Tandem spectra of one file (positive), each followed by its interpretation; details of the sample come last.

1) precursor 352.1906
strong (>30%): 352.191 [precursor]
medium (5-30%): 217.073 [C12H11NO3+•] 242.081 [C14H12NO3+] 282.113 [C17H16NO3+ (loss of C5H10)] 283.121 [C17H17NO3+•] 324.196 [C21H26NO2+ (loss of CO)]
weak (<5%): 81.071 [C6H9+] 95.086 [C7H11+] 109.102 [C8H13+] 188.071 [C11H10NO2+] 189.078 [C11H11NO2+•] 224.108 [C15H14NO+] 235.049 240.102 [C15H14NO2+] 253.194 254.118 [C16H16NO2+ (loss of C6H10O)] 255.125 266.118 [C17H16NO2+ (loss of C5H10O)] 268.096 281.189 284.129 [C17H18NO3+ (loss of C5H8)] 299.200
Ion formula C22H26NO3+; adduct and structure open. Confidence 0.99. Retention 5.9 min.

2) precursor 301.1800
strong (>30%): 255.174 [C18H23O+ (loss of CH2O2)] 283.170 [C19H23O2+ (loss of H2O)] 301.181 [precursor]
medium (5-30%): 81.071 [C6H9+] 93.070 [C7H9+] 95.086 [C7H11+] 105.070 [C8H9+] 107.086 [C8H11+] 109.029 [C6H5O2+] 109.101 [C8H13+] 117.070 [C9H9+] 119.086 [C9H11+] 123.117 [C9H15+] 131.086 [C10H11+] 135.117 [C10H15+] 145.101 [C11H13+] 171.117 [C13H15+] 173.133 [C13H17+] 191.071 [C11H11O3+] 213.091 [C14H13O2+ (loss of C5H12O)] 227.107 [C15H15O2+ (loss of C4H10O)] 273.185 [C18H25O2+ (loss of CO)]
Ion formula C19H25O3+; adduct and structure open. Confidence 1.00. Retention 5.7 min.

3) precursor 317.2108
strong (>30%): 81.071 [C6H9+] 109.102 [C8H13+] 117.070 [C9H9+] 123.117 [C9H15+] 299.200 [C20H27O2+ (loss of H2O)]
medium (5-30%): 91.055 [C7H7+] 93.070 [C7H9+] 95.086 [C7H11+] 105.070 [C8H9+] 107.086 [C8H11+] 119.086 [C9H11+] 129.070 [C10H9+] 131.086 [C10H11+] 143.086 [C11H11+] 145.101 [C11H13+] 147.080 [C10H11O+] 149.133 [C11H17+] 157.101 [C12H13+] 159.117 [C12H15+] 163.075 [C10H11O2+] 253.195 [C19H25+ (loss of CH2O2 + H2O)] 317.211 [precursor]
Ion formula C20H29O3+; adduct and structure open. Confidence 1.00. Retention 5.8 min.

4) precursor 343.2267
strong (>30%): 93.071 [C7H9+] 95.050 [C6H7O+] 95.086 [C7H11+] 105.070 [C8H9+] 107.086 [C8H11+] 145.101 [C11H13+] 151.075 [C9H11O2+] 163.112 [C11H15O+] 343.226 [precursor]
medium (5-30%): 79.055 [C6H7+] 81.070 [C6H9+] 91.055 [C7H7+] 97.066 [C6H9O+] 117.070 [C9H9+] 119.086 [C9H11+] 121.102 [C9H13+] 123.081 [C8H11O+] 133.102 [C10H13+] 135.081 [C9H11O+] 135.117 [C10H15+] 165.091 [C10H13O2+] 221.153 [C14H21O2+]
Ion formula C22H31O3+; adduct and structure open. Confidence 1.00. Retention 5.8 min.

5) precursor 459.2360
strong (>30%): 459.235 [precursor]
medium (5-30%): 177.088 [C9H14NaO2+] 399.215 [C22H32NaO5+ (loss of C2H4O2)]
weak (<5%): 118.039 177.075 203.104 [C11H16NaO2+] 245.116 [C13H18NaO3+] 317.136 [C16H22NaO5+] 367.189 [C21H28NaO4+ (loss of C3H8O3)]
C24H36NaO7+; most likely C24H36O7 as [M+Na]+. No structure assigned. Likely class: Prenol lipids. Confidence 0.98. Retention 5.9 min.

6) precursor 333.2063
strong (>30%): 109.102 [C8H13+] 123.117 [C9H15+] 251.180 [C19H23+ (loss of CH6O4)] 269.190 [C19H25O+ (loss of CH2O2 + H2O)] 297.185 [C20H25O2+ (loss of 2 H2O)] 315.195 [C20H27O3+ (loss of H2O)] 333.206 [precursor]
medium (5-30%): 81.071 [C6H9+] 93.070 [C7H9+] 95.086 [C7H11+] 105.070 [C8H9+] 107.086 [C8H11+] 119.086 [C9H11+] 121.102 [C9H13+] 135.117 [C10H15+] 145.101 [C11H13+] 169.101 [C13H13+] 187.112 [C13H15O+] 209.133 233.118 [C14H17O3+] 241.195 [C18H25+ (loss of C2H4O4)] 287.201 [C19H27O2+ (loss of CH2O2)]
Ion formula C20H29O4+; adduct and structure open. Confidence 1.00. Retention 5.8 min.

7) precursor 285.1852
strong (>30%): 239.179 [C18H23+ (loss of CH2O2)] 285.185 [precursor]
medium (5-30%): 81.071 [C6H9+] 93.071 [C7H9+] 95.086 [C7H11+] 105.070 [C8H9+] 107.086 [C8H11+] 109.101 [C8H13+] 119.086 [C9H11+] 131.086 [C10H11+] 133.102 [C10H13+] 145.101 [C11H13+] 147.118 [C11H15+] 157.101 [C12H13+] 159.117 [C12H15+] 169.102 [C13H13+] 173.133 [C13H17+] 175.148 [C13H19+] 183.117 [C14H15+] 211.149 [C16H19+ (loss of C3H6O2)] 265.139 267.175 [C19H23O+ (loss of H2O)]
Ion formula C19H25O2+; adduct and structure open. Confidence 1.00. Retention 5.7 min.

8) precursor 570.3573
strong (>30%): 104.107 [C5H14NO+] 184.073 [C5H15NO4P+]
medium (5-30%): 86.097 [C5H12N+] 125.000 [C2H6O4P+] 467.313 [C23H48O7P+] 483.308 552.342 570.362 [precursor]
lysophosphatidylcholine; LPC 22:5; C30H52NO7P; [M+H]+. Retention 5.9 min.

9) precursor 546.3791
strong (>30%): 236.149 [C10H22NO5+] 528.368 [C32H50NO5+ (loss of H2O)] 546.379 [precursor]
medium (5-30%): 104.107 144.102 [C7H14NO2+] 184.074
weak (<5%): 79.055 86.097 91.054 105.070 200.128 459.300
Fragments are those of a lyso-DGTS or lyso-DGTA betaine lipid. Mass fits LDGTS 22:6, C32H51NO6, as [M+H]+. The chain is known only by its carbons and double bonds. Retention 5.8 min.

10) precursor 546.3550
strong (>30%): 104.107 [C5H14NO+] 184.073 [C5H15NO4P+]
medium (5-30%): 86.097 [C5H12N+] 125.000 [C2H6O4P+] 528.345 [C28H51NO6P+ (loss of H2O)] 546.356 [precursor]
weak (<5%): 236.150
Lipid: LPC 20:3 (C28H52NO7P, [M+H]+). Retention 5.8 min.

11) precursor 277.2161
strong (>30%): 79.055 [C6H7+] 81.071 [C6H9+] 93.070 [C7H9+] 107.086 [C8H11+] 121.101 [C9H13+] 135.117 [C10H15+] 149.133 [C11H17+] 277.216 [precursor]
medium (5-30%): 83.086 [C6H11+] 91.055 [C7H7+] 95.086 [C7H11+] 97.102 [C7H13+] 105.070 [C8H9+] 109.102 [C8H13+] 119.086 [C9H11+] 131.086 [C10H11+] 133.101 [C10H13+] 147.117 [C11H15+] 159.117 [C12H15+] 161.133 [C12H17+] 163.148 [C12H19+] 235.169 [C15H23O2+ (loss of C3H6)]
Ion formula C18H29O2+; adduct and structure open. Confidence 1.00. Retention 5.8 min.

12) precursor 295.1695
strong (>30%): 295.169 [precursor]
medium (5-30%): 90.977 93.070 [C7H9+] 95.086 [C7H11+] 119.086 [C9H11+] 137.060 [C8H9O2+] 143.086 [C11H11+] 157.102 [C12H13+] 158.964 169.101 [C13H13+] 171.117 [C13H15+] 175.148 [C13H19+] 183.117 [C14H15+] 185.132 [C14H17+] 193.101 [C15H13+] 207.117 [C16H15+ (loss of C4H8O2)] 211.112 [C15H15O+ (loss of C5H8O)] 239.107 [C16H15O2+ (loss of C4H8)] 239.179 [C18H23+ (loss of C2O2)] 249.164 [C19H21+ (loss of CH2O2)] 267.174 [C19H23O+ (loss of CO)] 277.157
Ion formula C20H23O2+; adduct and structure open. Confidence 1.00. Retention 5.7 min.

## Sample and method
Source: Stachytarpheta cayennensis
Instrument: Q Exactive
Extract: methanol-water (4:1)
Method: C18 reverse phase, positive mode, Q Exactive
Latitude and longitude as deposited: 21.64 N, 158.07 W
Material: plant
Dataset: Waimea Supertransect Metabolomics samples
